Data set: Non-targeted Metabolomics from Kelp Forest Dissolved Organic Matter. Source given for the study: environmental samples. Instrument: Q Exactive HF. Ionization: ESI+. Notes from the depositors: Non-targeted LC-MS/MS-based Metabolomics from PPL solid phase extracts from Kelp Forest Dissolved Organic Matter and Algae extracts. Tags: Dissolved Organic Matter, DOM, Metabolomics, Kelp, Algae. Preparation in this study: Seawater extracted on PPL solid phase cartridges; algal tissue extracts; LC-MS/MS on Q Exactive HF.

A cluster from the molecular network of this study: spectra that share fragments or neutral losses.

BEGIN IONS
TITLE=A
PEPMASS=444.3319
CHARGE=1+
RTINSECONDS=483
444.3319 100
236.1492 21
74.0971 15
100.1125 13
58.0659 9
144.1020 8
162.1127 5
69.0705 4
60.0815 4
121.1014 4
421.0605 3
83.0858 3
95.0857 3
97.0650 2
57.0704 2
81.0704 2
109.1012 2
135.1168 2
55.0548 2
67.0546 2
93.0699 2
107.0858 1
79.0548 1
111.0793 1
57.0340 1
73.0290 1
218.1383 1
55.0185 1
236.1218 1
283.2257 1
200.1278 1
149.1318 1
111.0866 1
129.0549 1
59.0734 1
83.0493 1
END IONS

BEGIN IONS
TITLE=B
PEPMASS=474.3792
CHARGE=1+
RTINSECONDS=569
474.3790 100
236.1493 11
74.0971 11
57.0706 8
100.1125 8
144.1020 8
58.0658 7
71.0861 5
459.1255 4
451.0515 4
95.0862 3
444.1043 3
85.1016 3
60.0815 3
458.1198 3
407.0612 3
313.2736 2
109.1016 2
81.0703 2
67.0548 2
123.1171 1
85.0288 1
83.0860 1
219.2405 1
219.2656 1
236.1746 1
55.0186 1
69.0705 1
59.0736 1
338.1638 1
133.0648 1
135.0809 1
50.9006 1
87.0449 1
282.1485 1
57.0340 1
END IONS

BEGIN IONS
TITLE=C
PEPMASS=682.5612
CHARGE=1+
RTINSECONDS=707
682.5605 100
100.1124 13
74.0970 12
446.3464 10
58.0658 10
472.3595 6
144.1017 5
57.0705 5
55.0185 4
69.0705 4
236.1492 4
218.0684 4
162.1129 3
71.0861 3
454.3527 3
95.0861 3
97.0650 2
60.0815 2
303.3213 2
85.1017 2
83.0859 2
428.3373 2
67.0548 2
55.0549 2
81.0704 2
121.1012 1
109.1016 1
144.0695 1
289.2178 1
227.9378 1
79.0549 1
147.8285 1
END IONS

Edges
A to B: +30.0473, +C2H6
A to C: +238.2293, +C16H30O

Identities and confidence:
A: Fragments: 236.1492 C10H22NO5+, 100.1125 C6H14N+, 74.0971 C4H12N+. Lipid: LDGTS 14:1 (C24H45NO6, [M+H]+).
B: Level 3: LDGTS 16:0 | C26H51NO6 | [M+H]+.
C: Main product ions: 144.1017 C7H14NO2+, 100.1124 C6H14N+, 74.0970 C4H12N+, 58.0658 C3H8N+, 57.0705 C4H9+, 55.0185 C3H3O+. [M+H]+ of DGTS 30:1, C40H75NO7 (rule-based lipid annotation).
